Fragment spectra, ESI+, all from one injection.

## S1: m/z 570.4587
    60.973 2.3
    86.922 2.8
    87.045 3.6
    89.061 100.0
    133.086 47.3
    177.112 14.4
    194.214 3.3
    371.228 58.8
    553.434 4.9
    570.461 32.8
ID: Likely formula C29H60O9 ([M+NH4]+, ion C29H64NO9+). Elutes at 348 s.
Ranked candidates for C29H60O9 [M+NH4]+: CCCCCCCCCCCC(C)OCCOCCOCCOCCOCCOCCOCCOCCO (0.26); CCCCCCCCCCCCCOCCOCCOCCOCCOCCOCCOCCOCCO (0.14); CCCCCCCCCCC(CC)OCCOCCOCCOCCOCCOCCOCCOCCO (in silico) (0.04); CCCCCCC(CCCCCC)OCCOCCOCCOCCOCCOCCOCCOCCO (in silico) (0.03); other (0.53)
Annotated peaks: 570.461: C29H64NO9+ precursor; 553.434: C29H61O9+ (loss of NH3); 371.228: C16H35O9+; 177.112: C8H17O4+; 133.086: C6H13O3+; 89.061: C4H9O2+

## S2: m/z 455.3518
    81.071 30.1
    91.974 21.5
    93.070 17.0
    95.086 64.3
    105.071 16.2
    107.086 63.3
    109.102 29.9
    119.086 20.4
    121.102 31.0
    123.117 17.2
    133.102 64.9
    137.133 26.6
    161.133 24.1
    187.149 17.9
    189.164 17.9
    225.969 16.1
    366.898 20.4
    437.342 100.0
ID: The ion is C30H47O3+. Class: Prenol lipids. Elutes at 352 s.
Annotated peaks: 437.342: C30H45O2+ (loss of H2O); 189.164: C14H21+; 187.149: C14H19+; 161.133: C12H17+; 137.133: C10H17+; 133.102: C10H13+; 123.117: C9H15+; 121.102: C9H13+; 119.086: C9H11+; 109.102: C8H13+; 107.086: C8H11+; 105.071: C8H9+; 95.086: C7H11+; 93.070: C7H9+; 81.071: C6H9+

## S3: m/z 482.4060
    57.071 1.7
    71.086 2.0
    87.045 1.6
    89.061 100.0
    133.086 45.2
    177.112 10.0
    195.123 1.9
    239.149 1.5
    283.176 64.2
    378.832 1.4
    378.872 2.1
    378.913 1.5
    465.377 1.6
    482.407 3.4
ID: Likely formula C25H52O7 ([M+NH4]+, ion C25H56NO7+). Elutes at 341 s.
Ranked candidates for C25H52O7 [M+NH4]+: CCCCCCCCCCCCCOCCOCCOCCOCCOCCOCCO (0.28); CCCCCCCCCCCC(C)OCCOCCOCCOCCOCCOCCO (in silico) (0.06); other (0.66)
Annotated peaks: 482.407: C25H56NO7+ precursor; 283.176: C12H27O7+

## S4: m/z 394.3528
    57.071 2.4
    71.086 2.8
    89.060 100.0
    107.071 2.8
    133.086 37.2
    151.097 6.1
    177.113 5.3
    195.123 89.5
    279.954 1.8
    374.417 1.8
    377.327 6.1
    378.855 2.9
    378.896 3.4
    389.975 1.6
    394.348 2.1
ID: Likely formula C21H44O5 ([M+NH4]+, ion C21H48NO5+). Elutes at 345 s.
Ranked candidates for C21H44O5 [M+NH4]+: 2-[2-[2-(2-tridecoxyethoxy)ethoxy]ethoxy]ethanol, CCCCCCCCCCCCCOCCOCCOCCOCCO (0.09); 2-[2-[2-(2-tridecan-7-yloxyethoxy)ethoxy]ethoxy]ethanol, CCCCCCC(CCCCCC)OCCOCCOCCOCCO (0.06); CCCCCCCCCCCC(C)OCCOCCOCCOCCO (in silico) (0.04); other (0.81)
Annotated peaks: 377.327: C21H45O5+ (loss of NH3); 195.123: C8H19O5+; 151.097: C6H15O4+

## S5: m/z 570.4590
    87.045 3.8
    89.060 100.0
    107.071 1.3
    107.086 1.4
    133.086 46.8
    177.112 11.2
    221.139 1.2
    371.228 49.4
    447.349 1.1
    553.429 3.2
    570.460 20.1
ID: Likely formula C29H60O9 ([M+NH4]+, ion C29H64NO9+). Elutes at 345 s.
Ranked candidates for C29H60O9 [M+NH4]+: CCCCCCCCCCCC(C)OCCOCCOCCOCCOCCOCCOCCOCCO (0.26); CCCCCCCCCCCCCOCCOCCOCCOCCOCCOCCOCCOCCO (0.14); CCCCCCCCCCC(CC)OCCOCCOCCOCCOCCOCCOCCOCCO (in silico) (0.04); CCCCCCC(CCCCCC)OCCOCCOCCOCCOCCOCCOCCOCCO (in silico) (0.03); other (0.53)
Annotated peaks: 570.460: C29H64NO9+ precursor; 371.228: C16H35O9+; 177.112: C8H17O4+; 133.086: C6H13O3+; 89.060: C4H9O2+

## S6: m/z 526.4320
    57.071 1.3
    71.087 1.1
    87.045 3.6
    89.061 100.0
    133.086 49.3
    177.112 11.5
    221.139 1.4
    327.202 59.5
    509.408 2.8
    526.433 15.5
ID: Likely formula C27H56O8 ([M+NH4]+, ion C27H60NO8+). Elutes at 343 s.
Ranked candidates for C27H56O8 [M+NH4]+: CCCCCCCCCCCCCOCCOCCOCCOCCOCCOCCOCCO (0.19); CCCCCCCCCCCC(C)OCCOCCOCCOCCOCCOCCOCCO (in silico) (0.10); other (0.71)
Annotated peaks: 526.433: C27H60NO8+ precursor; 327.202: C14H31O8+

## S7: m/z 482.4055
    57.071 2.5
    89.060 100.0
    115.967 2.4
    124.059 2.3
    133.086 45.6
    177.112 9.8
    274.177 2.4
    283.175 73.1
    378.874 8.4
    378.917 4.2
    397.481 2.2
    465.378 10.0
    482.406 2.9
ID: Likely formula C25H52O7 ([M+NH4]+, ion C25H56NO7+). Elutes at 352 s.
Ranked candidates for C25H52O7 [M+NH4]+: CCCCCCCCCCCCCOCCOCCOCCOCCOCCOCCO (0.28); CCCCCCCCCCCC(C)OCCOCCOCCOCCOCCOCCO (in silico) (0.06); other (0.66)

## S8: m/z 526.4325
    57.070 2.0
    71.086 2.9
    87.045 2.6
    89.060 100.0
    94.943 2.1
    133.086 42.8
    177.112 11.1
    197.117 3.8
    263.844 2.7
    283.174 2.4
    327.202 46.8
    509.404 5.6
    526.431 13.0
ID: Likely formula C27H56O8 ([M+NH4]+, ion C27H60NO8+). Class: Organooxygen compounds. Elutes at 351 s.
Ranked candidates for C27H56O8 [M+NH4]+: CCCCCCCCCCCCCOCCOCCOCCOCCOCCOCCOCCO (0.19); CCCCCCCCCCCC(C)OCCOCCOCCOCCOCCOCCOCCO (in silico) (0.10); other (0.71)
Annotated peaks: 526.431: C27H60NO8+ precursor; 327.202: C14H31O8+

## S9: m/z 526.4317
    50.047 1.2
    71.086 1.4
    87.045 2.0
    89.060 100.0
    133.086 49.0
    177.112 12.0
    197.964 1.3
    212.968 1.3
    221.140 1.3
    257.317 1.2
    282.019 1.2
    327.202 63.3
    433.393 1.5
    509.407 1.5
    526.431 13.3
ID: Likely formula C27H56O8 ([M+NH4]+, ion C27H60NO8+). Elutes at 346 s.
Ranked candidates for C27H56O8 [M+NH4]+: CCCCCCCCCCCCCOCCOCCOCCOCCOCCOCCOCCO (0.19); CCCCCCCCCCCC(C)OCCOCCOCCOCCOCCOCCOCCO (in silico) (0.10); other (0.71)
Annotated peaks: 526.431: C27H60NO8+ precursor; 327.202: C14H31O8+

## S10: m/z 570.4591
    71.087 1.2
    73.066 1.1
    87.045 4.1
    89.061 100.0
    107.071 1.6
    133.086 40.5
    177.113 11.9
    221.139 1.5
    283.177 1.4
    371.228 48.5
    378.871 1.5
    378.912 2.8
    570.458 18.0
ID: Likely formula C29H60O9 ([M+NH4]+, ion C29H64NO9+). Class: Organooxygen compounds. Elutes at 340 s.
Ranked candidates for C29H60O9 [M+NH4]+: CCCCCCCCCCCC(C)OCCOCCOCCOCCOCCOCCOCCOCCO (0.26); CCCCCCCCCCCCCOCCOCCOCCOCCOCCOCCOCCOCCO (0.14); CCCCCCCCCCC(CC)OCCOCCOCCOCCOCCOCCOCCOCCO (in silico) (0.04); CCCCCCC(CCCCCC)OCCOCCOCCOCCOCCOCCOCCOCCO (in silico) (0.03); other (0.53)
Annotated peaks: 570.458: C29H64NO9+ precursor; 371.228: C16H35O9+; 177.113: C8H17O4+; 133.086: C6H13O3+; 89.061: C4H9O2+; 87.045: C4H7O2+

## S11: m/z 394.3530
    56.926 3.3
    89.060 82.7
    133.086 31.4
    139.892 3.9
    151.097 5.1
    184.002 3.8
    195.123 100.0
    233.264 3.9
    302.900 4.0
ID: Likely formula C21H44O5 ([M+NH4]+, ion C21H48NO5+). Elutes at 348 s.
Ranked candidates for C21H44O5 [M+NH4]+: 2-[2-[2-(2-tridecoxyethoxy)ethoxy]ethoxy]ethanol, CCCCCCCCCCCCCOCCOCCOCCOCCO (0.09); 2-[2-[2-(2-tridecan-7-yloxyethoxy)ethoxy]ethoxy]ethanol, CCCCCCC(CCCCCC)OCCOCCOCCOCCO (0.06); CCCCCCCCCCCC(C)OCCOCCOCCOCCO (in silico) (0.04); other (0.81)
Annotated peaks: 195.123: C8H19O5+; 151.097: C6H15O4+

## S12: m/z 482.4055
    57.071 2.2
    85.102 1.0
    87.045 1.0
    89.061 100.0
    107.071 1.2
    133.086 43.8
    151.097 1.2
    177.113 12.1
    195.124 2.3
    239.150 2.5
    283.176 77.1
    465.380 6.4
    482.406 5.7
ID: Likely formula C25H52O7 ([M+NH4]+, ion C25H56NO7+). Class: Organooxygen compounds. Elutes at 344 s.
Ranked candidates for C25H52O7 [M+NH4]+: CCCCCCCCCCCCCOCCOCCOCCOCCOCCOCCO (0.28); CCCCCCCCCCCC(C)OCCOCCOCCOCCOCCOCCO (in silico) (0.06); other (0.66)
Annotated peaks: 482.406: C25H56NO7+ precursor; 465.380: C25H53O7+ (loss of NH3); 283.176: C12H27O7+

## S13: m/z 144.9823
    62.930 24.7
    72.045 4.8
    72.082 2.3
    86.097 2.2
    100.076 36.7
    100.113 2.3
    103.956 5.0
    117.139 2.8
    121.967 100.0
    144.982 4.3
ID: Unknown. Elutes at 351 s.

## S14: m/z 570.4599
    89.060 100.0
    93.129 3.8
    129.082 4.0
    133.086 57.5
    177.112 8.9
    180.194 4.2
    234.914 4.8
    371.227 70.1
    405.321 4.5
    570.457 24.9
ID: Likely formula C29H60O9 ([M+NH4]+, ion C29H64NO9+). Elutes at 353 s.
Ranked candidates for C29H60O9 [M+NH4]+: CCCCCCCCCCCC(C)OCCOCCOCCOCCOCCOCCOCCOCCO (0.26); CCCCCCCCCCCCCOCCOCCOCCOCCOCCOCCOCCOCCO (0.14); CCCCCCCCCCC(CC)OCCOCCOCCOCCOCCOCCOCCOCCO (in silico) (0.04); CCCCCCC(CCCCCC)OCCOCCOCCOCCOCCOCCOCCOCCO (in silico) (0.03); other (0.53)
Annotated peaks: 570.457: C29H64NO9+ precursor; 177.112: C8H17O4+; 133.086: C6H13O3+; 89.060: C4H9O2+

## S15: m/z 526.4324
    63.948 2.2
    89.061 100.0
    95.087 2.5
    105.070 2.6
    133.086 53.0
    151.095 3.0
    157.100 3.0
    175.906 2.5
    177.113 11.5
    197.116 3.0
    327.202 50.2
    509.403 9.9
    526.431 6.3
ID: Likely formula C27H56O8 ([M+NH4]+, ion C27H60NO8+). Elutes at 354 s.
Ranked candidates for C27H56O8 [M+NH4]+: CCCCCCCCCCCCCOCCOCCOCCOCCOCCOCCOCCO (0.19); CCCCCCCCCCCC(C)OCCOCCOCCOCCOCCOCCOCCO (in silico) (0.10); other (0.71)
Annotated peaks: 526.431: C27H60NO8+ precursor; 327.202: C14H31O8+

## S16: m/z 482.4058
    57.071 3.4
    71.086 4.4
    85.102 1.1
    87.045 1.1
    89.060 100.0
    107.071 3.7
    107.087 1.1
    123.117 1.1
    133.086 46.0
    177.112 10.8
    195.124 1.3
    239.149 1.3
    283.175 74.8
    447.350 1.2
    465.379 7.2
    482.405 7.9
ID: Likely formula C25H52O7 ([M+NH4]+, ion C25H56NO7+). Class: Organooxygen compounds. Elutes at 349 s.
Ranked candidates for C25H52O7 [M+NH4]+: CCCCCCCCCCCCCOCCOCCOCCOCCOCCOCCO (0.28); CCCCCCCCCCCC(C)OCCOCCOCCOCCOCCOCCO (in silico) (0.06); other (0.66)
Annotated peaks: 482.405: C25H56NO7+ precursor; 465.379: C25H53O7+ (loss of NH3); 283.175: C12H27O7+; 71.086: C5H11+

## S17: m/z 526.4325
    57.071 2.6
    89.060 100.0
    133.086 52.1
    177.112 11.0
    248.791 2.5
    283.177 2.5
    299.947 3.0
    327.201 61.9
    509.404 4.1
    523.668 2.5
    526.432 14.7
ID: Likely formula C27H56O8 ([M+NH4]+, ion C27H60NO8+). Elutes at 348 s.
Ranked candidates for C27H56O8 [M+NH4]+: CCCCCCCCCCCCCOCCOCCOCCOCCOCCOCCOCCO (0.19); CCCCCCCCCCCC(C)OCCOCCOCCOCCOCCOCCOCCO (in silico) (0.10); other (0.71)

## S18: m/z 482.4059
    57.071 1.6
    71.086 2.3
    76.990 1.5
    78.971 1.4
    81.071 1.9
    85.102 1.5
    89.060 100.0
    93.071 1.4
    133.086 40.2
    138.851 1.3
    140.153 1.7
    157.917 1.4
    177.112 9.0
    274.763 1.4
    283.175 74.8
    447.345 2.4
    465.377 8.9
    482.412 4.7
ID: Likely formula C25H52O7 ([M+NH4]+, ion C25H56NO7+). Elutes at 354 s.
Ranked candidates for C25H52O7 [M+NH4]+: CCCCCCCCCCCCCOCCOCCOCCOCCOCCOCCO (0.28); CCCCCCCCCCCC(C)OCCOCCOCCOCCOCCOCCO (in silico) (0.06); other (0.66)
Annotated peaks: 482.412: C25H56NO7+ precursor; 283.175: C12H27O7+

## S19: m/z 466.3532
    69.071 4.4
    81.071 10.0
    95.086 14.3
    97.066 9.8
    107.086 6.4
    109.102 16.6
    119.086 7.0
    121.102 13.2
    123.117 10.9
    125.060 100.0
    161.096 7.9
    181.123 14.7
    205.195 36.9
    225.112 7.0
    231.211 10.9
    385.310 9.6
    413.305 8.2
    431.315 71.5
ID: The ion is C27H48NO5+. Elutes at 331 s.
Annotated peaks: 431.315: C27H43O4+ (loss of H2O + NH3); 413.305: C27H41O3+ (loss of 2 H2O + NH3); 385.310: C26H41O2+ (loss of CH7NO3); 231.211: C17H27+; 205.195: C15H25+; 181.123: C11H17O2+; 161.096: C11H13O+; 125.060: C7H9O2+; 123.117: C9H15+; 121.102: C9H13+; 119.086: C9H11+; 109.102: C8H13+; 107.086: C8H11+; 97.066: C6H9O+; 95.086: C7H11+; 81.071: C6H9+; 69.071: C5H9+

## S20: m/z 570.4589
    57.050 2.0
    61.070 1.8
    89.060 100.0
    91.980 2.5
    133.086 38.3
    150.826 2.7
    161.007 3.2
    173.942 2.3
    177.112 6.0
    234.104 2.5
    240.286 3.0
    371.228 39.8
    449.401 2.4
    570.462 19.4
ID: Likely formula C29H60O9 ([M+NH4]+, ion C29H64NO9+). Class: Organooxygen compounds. Elutes at 351 s.
Ranked candidates for C29H60O9 [M+NH4]+: CCCCCCCCCCCC(C)OCCOCCOCCOCCOCCOCCOCCOCCO (0.26); CCCCCCCCCCCCCOCCOCCOCCOCCOCCOCCOCCOCCO (0.14); CCCCCCCCCCC(CC)OCCOCCOCCOCCOCCOCCOCCOCCO (in silico) (0.04); CCCCCCC(CCCCCC)OCCOCCOCCOCCOCCOCCOCCOCCO (in silico) (0.03); other (0.53)
Annotated peaks: 570.462: C29H64NO9+ precursor; 371.228: C16H35O9+; 177.112: C8H17O4+; 133.086: C6H13O3+; 89.060: C4H9O2+

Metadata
Species: Euonymus indicus
Mass spectrometer: Q Exactive
Preparation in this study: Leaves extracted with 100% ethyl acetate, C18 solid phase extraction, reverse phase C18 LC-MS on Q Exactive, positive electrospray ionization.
Material: leaves
Method: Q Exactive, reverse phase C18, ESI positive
Extract: ethyl acetate (100%)
Data set: sdiv ecometabolomics toydataset
Tags: ecometabolomics
